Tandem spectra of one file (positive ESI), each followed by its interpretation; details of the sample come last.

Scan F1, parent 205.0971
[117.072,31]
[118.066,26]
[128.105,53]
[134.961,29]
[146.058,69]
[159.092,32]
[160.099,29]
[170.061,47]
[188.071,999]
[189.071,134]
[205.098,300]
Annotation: The ion is C11H13N2O2+. Class: Indoles and derivatives. (p = 1.00). Observed at 0.8 min.
Peak assignments: m/z 146.058 C9H8NO+ (loss of C2H5NO); m/z 170.061 C11H8NO+ (loss of H2O + NH3); m/z 188.071 C11H10NO2+ (loss of NH3); m/z 205.098 C11H13N2O2+ (precursor)

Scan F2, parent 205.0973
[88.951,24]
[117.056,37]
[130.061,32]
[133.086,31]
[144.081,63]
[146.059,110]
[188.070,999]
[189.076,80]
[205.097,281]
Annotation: The ion is C11H13N2O2+. (p = 0.98). Observed at 0.8 min.
Peak assignments: m/z 144.081 C10H10N+ (loss of CH3NO2); m/z 146.059 C9H8NO+ (loss of C2H5NO); m/z 188.070 C11H10NO2+ (loss of NH3); m/z 205.097 C11H13N2O2+ (precursor)

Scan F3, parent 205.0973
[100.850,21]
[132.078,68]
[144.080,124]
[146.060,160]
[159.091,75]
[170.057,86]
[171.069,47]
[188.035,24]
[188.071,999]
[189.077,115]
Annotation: Neutral formula C11H12N2O2 ([M+H]+); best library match Tryptophan, SMILES NC(Cc1c[nH]c2ccccc12)C(=O)O. The spectrum does not separate it from O=C(O)CNCc1c[nH]c2ccccc12. Observed at 0.8 min.
Peak assignments: m/z 144.080 C10H10N+ (loss of CH3NO2); m/z 146.060 C9H8NO+ (loss of C2H5NO); m/z 159.091 C10H11N2+ (loss of CH2O2); m/z 188.071 C11H10NO2+ (loss of NH3)

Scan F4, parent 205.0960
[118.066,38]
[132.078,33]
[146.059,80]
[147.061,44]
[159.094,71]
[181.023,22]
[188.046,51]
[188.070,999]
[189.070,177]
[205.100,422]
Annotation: Level 2: Tryptophan | C11H12N2O2 | [M+H]+ | NC(Cc1c[nH]c2ccccc12)C(=O)O. Observed at 0.9 min.
Peak assignments: m/z 118.066 C8H8N+ (loss of C3H5NO2); m/z 146.059 C9H8NO+ (loss of C2H5NO); m/z 188.070 C11H10NO2+ (loss of NH3)

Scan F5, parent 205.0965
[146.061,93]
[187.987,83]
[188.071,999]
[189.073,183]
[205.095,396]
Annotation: [M+H]+ of C11H12N2O2: Tryptophan, NC(Cc1c[nH]c2ccccc12)C(=O)O. (p = 0.96). Observed at 1.0 min.
Peak assignments: m/z 188.071 C11H10NO2+ (loss of NH3); m/z 205.095 C11H13N2O2+ (precursor)
Chance of each structure for C11H12N2O2 [M+H]+: Tryptophan, NC(Cc1c[nH]c2ccccc12)C(=O)O (0.96); something else (0.04)

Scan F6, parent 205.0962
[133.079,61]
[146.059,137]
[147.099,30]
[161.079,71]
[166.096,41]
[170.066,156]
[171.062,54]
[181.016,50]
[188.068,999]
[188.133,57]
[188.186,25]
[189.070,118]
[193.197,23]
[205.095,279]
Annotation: [M+H]+ of C11H12N2O2: Tryptophan, NC(Cc1c[nH]c2ccccc12)C(=O)O. (p = 0.93). Observed at 1.0 min.
Peak assignments: m/z 146.059 C9H8NO+ (loss of C2H5NO); m/z 188.068 C11H10NO2+ (loss of NH3); m/z 205.095 C11H13N2O2+ (precursor)
Chance of each structure for C11H12N2O2 [M+H]+: Tryptophan, NC(Cc1c[nH]c2ccccc12)C(=O)O (0.93); something else (0.07)

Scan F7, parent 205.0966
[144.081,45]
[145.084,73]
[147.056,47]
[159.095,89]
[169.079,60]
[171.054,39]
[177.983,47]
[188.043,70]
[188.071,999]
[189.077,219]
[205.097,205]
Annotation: The ion is C11H13N2O2+. (p = 1.00). Observed at 1.1 min.
Peak assignments: m/z 144.081 C10H10N+ (loss of CH3NO2); m/z 147.056 C8H7N2O+ (loss of C3H6O); m/z 188.071 C11H10NO2+ (loss of NH3); m/z 205.097 C11H13N2O2+ (precursor)

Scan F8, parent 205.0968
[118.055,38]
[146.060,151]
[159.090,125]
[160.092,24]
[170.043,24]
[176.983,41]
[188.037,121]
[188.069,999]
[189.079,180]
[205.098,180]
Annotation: The ion is C11H13N2O2+. (p = 1.00). Observed at 1.1 min.
Peak assignments: m/z 146.060 C9H8NO+ (loss of C2H5NO); m/z 159.090 C10H11N2+ (loss of CH2O2); m/z 188.069 C11H10NO2+ (loss of NH3); m/z 205.098 C11H13N2O2+ (precursor)

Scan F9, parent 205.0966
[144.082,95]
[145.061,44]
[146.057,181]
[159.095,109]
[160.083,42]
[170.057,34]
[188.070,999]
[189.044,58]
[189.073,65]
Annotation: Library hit: Tryptophan; C11H12N2O2; [M+H]+; NC(Cc1c[nH]c2ccccc12)C(=O)O. The spectrum does not separate it from O=C(O)CNCc1c[nH]c2ccccc12. Observed at 1.1 min.
Peak assignments: m/z 170.057 C11H8NO+ (loss of H2O + NH3); m/z 188.070 C11H10NO2+ (loss of NH3)

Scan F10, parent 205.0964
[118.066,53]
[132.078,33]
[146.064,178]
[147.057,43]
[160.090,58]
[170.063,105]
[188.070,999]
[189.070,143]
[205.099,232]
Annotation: Tryptophan, C11H12N2O2, [M+H]+, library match (level 2). SMILES OC(=O)C(N)Cc1c[nH]c2ccccc12 Ambiguous: O=C(O)CNCc1c[nH]c2ccccc12 fits too. Observed at 1.1 min.
Peak assignments: m/z 118.066 C8H8N+ (loss of C3H5NO2); m/z 188.070 C11H10NO2+ (loss of NH3)

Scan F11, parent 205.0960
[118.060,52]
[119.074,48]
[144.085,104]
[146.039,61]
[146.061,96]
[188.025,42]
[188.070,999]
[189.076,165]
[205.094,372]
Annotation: The ion is C11H13N2O2+. Class: Indoles and derivatives. (p = 0.98). Observed at 1.2 min.
Peak assignments: m/z 146.061 C9H8NO+ (loss of C2H5NO); m/z 188.070 C11H10NO2+ (loss of NH3)

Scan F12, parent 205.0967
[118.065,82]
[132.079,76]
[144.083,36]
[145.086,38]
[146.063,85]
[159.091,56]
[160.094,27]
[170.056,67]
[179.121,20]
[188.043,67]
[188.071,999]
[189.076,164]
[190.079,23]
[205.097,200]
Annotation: Level 2: Tryptophan | C11H12N2O2 | [M+H]+ | NC(Cc1c[nH]c2ccccc12)C(=O)O Could also be O=C(O)CNCc1c[nH]c2ccccc12. Observed at 1.2 min.
Peak assignments: m/z 118.065 C8H8N+ (loss of C3H5NO2); m/z 132.079 C9H10N+ (loss of C2H3NO2); m/z 159.091 C10H11N2+ (loss of CH2O2); m/z 188.071 C11H10NO2+ (loss of NH3); m/z 205.097 C11H13N2O2+ (precursor)

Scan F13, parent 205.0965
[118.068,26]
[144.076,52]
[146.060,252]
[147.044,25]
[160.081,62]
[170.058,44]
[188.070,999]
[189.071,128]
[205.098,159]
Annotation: Tryptophan, C11H12N2O2, [M+H]+, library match (level 2). SMILES NC(Cc1c[nH]c2ccccc12)C(=O)O Ambiguous: O=C(O)CNCc1c[nH]c2ccccc12 fits too. Observed at 1.2 min.
Peak assignments: m/z 146.060 C9H8NO+ (loss of C2H5NO); m/z 170.058 C11H8NO+ (loss of H2O + NH3); m/z 188.070 C11H10NO2+ (loss of NH3); m/z 205.098 C11H13N2O2+ (precursor)

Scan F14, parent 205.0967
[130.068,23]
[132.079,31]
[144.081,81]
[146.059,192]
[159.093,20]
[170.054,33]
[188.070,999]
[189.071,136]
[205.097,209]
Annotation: The ion is C11H13N2O2+. Class: Indoles and derivatives. (p = 1.00). Observed at 1.3 min.
Peak assignments: m/z 144.081 C10H10N+ (loss of CH3NO2); m/z 146.059 C9H8NO+ (loss of C2H5NO); m/z 188.070 C11H10NO2+ (loss of NH3); m/z 205.097 C11H13N2O2+ (precursor)

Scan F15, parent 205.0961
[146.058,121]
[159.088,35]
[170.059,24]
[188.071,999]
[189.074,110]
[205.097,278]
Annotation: The ion is C11H13N2O2+. (p = 1.00). Observed at 1.3 min.
Peak assignments: m/z 146.058 C9H8NO+ (loss of C2H5NO); m/z 188.071 C11H10NO2+ (loss of NH3); m/z 205.097 C11H13N2O2+ (precursor)

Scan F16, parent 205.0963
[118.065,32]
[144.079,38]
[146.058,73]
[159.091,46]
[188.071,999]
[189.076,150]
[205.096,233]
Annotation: The ion is C11H13N2O2+. Class: Indoles and derivatives. (p = 1.00). Observed at 1.4 min.
Peak assignments: m/z 146.058 C9H8NO+ (loss of C2H5NO); m/z 159.091 C10H11N2+ (loss of CH2O2); m/z 188.071 C11H10NO2+ (loss of NH3); m/z 205.096 C11H13N2O2+ (precursor)

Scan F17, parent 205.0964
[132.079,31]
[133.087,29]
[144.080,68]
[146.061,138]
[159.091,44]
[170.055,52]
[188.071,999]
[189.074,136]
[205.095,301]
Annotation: The ion is C11H13N2O2+. Class: Indoles and derivatives. (p = 1.00). Observed at 1.4 min.
Peak assignments: m/z 144.080 C10H10N+ (loss of CH3NO2); m/z 146.061 C9H8NO+ (loss of C2H5NO); m/z 159.091 C10H11N2+ (loss of CH2O2); m/z 188.071 C11H10NO2+ (loss of NH3); m/z 205.095 C11H13N2O2+ (precursor)

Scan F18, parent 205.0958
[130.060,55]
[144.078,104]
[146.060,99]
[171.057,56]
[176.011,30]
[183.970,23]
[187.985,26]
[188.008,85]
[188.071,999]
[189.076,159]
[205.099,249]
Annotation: [M+H]+ of C11H12N2O2: Tryptophan, NC(Cc1c[nH]c2ccccc12)C(=O)O. (p = 0.90). Observed at 1.5 min.
Peak assignments: m/z 146.060 C9H8NO+ (loss of C2H5NO); m/z 188.071 C11H10NO2+ (loss of NH3)
Chance of each structure for C11H12N2O2 [M+H]+: Tryptophan, NC(Cc1c[nH]c2ccccc12)C(=O)O (0.90); something else (0.10)

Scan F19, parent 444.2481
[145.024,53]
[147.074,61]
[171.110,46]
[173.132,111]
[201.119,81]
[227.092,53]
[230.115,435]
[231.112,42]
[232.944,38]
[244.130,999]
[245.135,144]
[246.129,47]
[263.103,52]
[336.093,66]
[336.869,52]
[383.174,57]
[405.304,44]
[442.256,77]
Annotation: C19H34N5O7+; most likely C19H33N5O7 as [M+H]+. No structure assigned. (p = 0.93). Observed at 1.8 min.
Peak assignments: m/z 145.024 C4H5N2O4+; m/z 173.132 C13H17+; m/z 231.112 C13H15N2O2+
Chance of each structure for C19H33N5O7 [M+H]+: CCC(C)C(NC(=O)C(N)CO)C(=O)N1CCCC1C(=O)NC(CCC(N)=O)C(=O)O (in silico) (0.09); CC(C)CC(NC(=O)C(N)CO)C(=O)N1CCCC1C(=O)NC(CCC(N)=O)C(=O)O (in silico) (0.06); something else (0.85)

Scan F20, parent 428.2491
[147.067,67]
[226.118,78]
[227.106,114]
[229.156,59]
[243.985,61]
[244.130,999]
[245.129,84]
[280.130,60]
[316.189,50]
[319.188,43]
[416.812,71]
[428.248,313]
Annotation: C19H34N5O6+; most likely C19H33N5O6 as [M+H]+. No structure assigned. (p = 0.93). Observed at 1.8 min.
Peak assignments: m/z 226.118 C10H16N3O3+; m/z 227.106 C15H15O2+; m/z 244.130 C10H18N3O4+; m/z 428.248 C19H34N5O6+ (precursor)
Chance of each structure for C19H33N5O6 [M+H]+: CCC(C)C(NC(=O)C(C)N)C(=O)N1CCCC1C(=O)NC(CCC(N)=O)C(=O)O (in silico) (0.14); CC(C)CC(NC(=O)C(C)N)C(=O)N1CCCC1C(=O)NC(CCC(N)=O)C(=O)O (in silico) (0.09); something else (0.77)

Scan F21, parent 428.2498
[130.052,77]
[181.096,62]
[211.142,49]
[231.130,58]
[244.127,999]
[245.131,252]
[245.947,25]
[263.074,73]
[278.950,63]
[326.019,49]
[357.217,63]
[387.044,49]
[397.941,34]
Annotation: C19H34N5O6+; most likely C19H33N5O6 as [M+H]+. No structure assigned. (p = 0.94). Observed at 1.8 min.
Peak assignments: m/z 181.096 C9H13N2O2+; m/z 244.127 C10H18N3O4+
Chance of each structure for C19H33N5O6 [M+H]+: CCC(C)C(NC(=O)C(C)N)C(=O)N1CCCC1C(=O)NC(CCC(N)=O)C(=O)O (in silico) (0.14); CC(C)CC(NC(=O)C(C)N)C(=O)N1CCCC1C(=O)NC(CCC(N)=O)C(=O)O (in silico) (0.09); something else (0.77)

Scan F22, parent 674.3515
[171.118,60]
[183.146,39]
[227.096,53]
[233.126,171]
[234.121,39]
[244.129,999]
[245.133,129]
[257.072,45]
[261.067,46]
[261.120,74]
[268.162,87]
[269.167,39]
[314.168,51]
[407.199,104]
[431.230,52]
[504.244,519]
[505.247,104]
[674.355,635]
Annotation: C32H48N7O9+; most likely C32H47N7O9 as [M+H]+. No structure assigned. (p = 0.91). Observed at 2.3 min.
Peak assignments: m/z 227.096 C5H15N4O6+; m/z 674.355 C32H48N7O9+ (precursor)
Chance of each structure for C32H47N7O9 [M+H]+: CC(N)C(=O)NC(C(=O)N1CCCC1C(=O)NC(Cc1ccc(O)cc1)C(=O)N1CCCC1C(=O)NC(CCC(N)=O)C(=O)O)C(C)C (0.51); something else (0.49)

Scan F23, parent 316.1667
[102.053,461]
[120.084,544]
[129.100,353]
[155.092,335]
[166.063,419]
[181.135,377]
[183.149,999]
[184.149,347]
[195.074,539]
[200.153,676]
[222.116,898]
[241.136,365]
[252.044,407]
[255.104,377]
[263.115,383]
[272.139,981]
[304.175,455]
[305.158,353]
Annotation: Unknown. Observed at 2.4 min.

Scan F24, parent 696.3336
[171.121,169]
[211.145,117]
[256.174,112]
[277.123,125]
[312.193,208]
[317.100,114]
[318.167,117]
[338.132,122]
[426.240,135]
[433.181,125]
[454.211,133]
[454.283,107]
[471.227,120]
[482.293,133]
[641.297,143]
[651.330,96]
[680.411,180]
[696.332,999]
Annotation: C32H47N7NaO9+; most likely C32H47N7O9 as [M+Na]+. No structure assigned. This ion alone may not settle the call. (p = 0.91). Observed at 2.4 min.
Peak assignments: m/z 171.121 C5H16N4NaO+; m/z 641.297 C31H41N6O9+ (loss of CH6NNa); m/z 696.332 C32H47N7NaO9+ (precursor)

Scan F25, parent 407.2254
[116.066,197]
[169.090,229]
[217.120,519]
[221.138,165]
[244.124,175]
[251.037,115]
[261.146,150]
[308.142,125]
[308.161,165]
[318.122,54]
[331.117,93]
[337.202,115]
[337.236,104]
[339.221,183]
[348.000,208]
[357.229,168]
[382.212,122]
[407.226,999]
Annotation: C18H32N4NaO5+; most likely C18H32N4O5 as [M+Na]+. No structure assigned. This ion alone may not settle the call. (p = 0.91). Observed at 2.4 min.
Peak assignments: m/z 244.124 C8H19N3NaO4+; m/z 251.037 C7H8N4NaO5+; m/z 308.161 C15H22N3O4+ (loss of C3H10NNaO); m/z 339.221 C16H32N2NaO4+ (loss of C2N2O); m/z 407.226 C18H32N4NaO5+ (precursor)

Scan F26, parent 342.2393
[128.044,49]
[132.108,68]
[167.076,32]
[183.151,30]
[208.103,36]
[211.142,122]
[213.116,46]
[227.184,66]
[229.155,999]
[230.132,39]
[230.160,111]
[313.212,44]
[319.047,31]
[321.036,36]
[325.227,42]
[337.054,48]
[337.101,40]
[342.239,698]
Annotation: diprotin A, CCC(C)C(N)C(=O)N1CCCC1C(=O)NC(C(=O)O)C(C)CC or a close isomer (C17H31N3O4, [M+H]+). (p = 0.91). Observed at 2.5 min.
Peak assignments: m/z 128.044 C4H6N3O2+; m/z 211.142 C11H19N2O2+; m/z 313.212 C16H29N2O4+ (loss of CH3N); m/z 342.239 C17H32N3O4+ (precursor)
Chance of each structure for C17H31N3O4 [M+H]+: diprotin A, CCC(C)C(N)C(=O)N1CCCC1C(=O)NC(C(=O)O)C(C)CC (0.39); Ile-Pro-Leu, CCC(C)C(N)C(=O)N1CCCC1C(=O)NC(CC(C)C)C(=O)O (0.06); Leu-Pro-Ile, CCC(C)C(NC(=O)C1CCCN1C(=O)C(N)CC(C)C)C(=O)O (0.05); something else (0.50)

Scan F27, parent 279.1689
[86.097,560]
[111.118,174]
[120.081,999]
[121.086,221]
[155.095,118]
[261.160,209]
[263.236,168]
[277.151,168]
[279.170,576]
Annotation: The ion is C15H23N2O3+. (p = 1.00). Observed at 2.6 min.
Peak assignments: m/z 86.097 C5H12N+; m/z 111.118 C8H15+; m/z 120.081 C8H10N+; m/z 261.160 C15H21N2O2+ (loss of H2O); m/z 279.170 C15H23N2O3+ (precursor)

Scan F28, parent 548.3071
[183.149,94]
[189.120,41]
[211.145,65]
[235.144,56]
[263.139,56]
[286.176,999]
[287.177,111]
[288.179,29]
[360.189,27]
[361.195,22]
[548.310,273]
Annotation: The ion is C27H42N5O7+. (p = 0.99). Observed at 2.6 min.
Peak assignments: m/z 183.149 C10H19N2O+; m/z 235.144 C13H19N2O2+; m/z 548.310 C27H42N5O7+ (precursor)

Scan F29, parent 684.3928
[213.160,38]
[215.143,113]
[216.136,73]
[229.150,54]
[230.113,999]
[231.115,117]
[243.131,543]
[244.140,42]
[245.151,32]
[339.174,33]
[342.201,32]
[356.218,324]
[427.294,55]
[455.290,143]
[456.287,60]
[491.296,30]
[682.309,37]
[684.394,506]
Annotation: C31H54N7O10+; most likely C31H53N7O10 as [M+H]+. No structure assigned. (p = 0.90). Observed at 2.7 min.
Peak assignments: m/z 215.143 C15H19O+; m/z 244.140 C9H18N5O3+; m/z 684.394 C31H54N7O10+ (precursor)

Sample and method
Sample origin: Staphylococcus aureus
Instrument: maXis
Preparation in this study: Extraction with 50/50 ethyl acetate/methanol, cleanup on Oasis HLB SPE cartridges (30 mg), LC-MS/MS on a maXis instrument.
Sample metadata: extract: ethyl acetate/methanol 50/50, SPE Oasis HLB; clinical group: atopic dermatitis; material: bacterial isolate extract
Study: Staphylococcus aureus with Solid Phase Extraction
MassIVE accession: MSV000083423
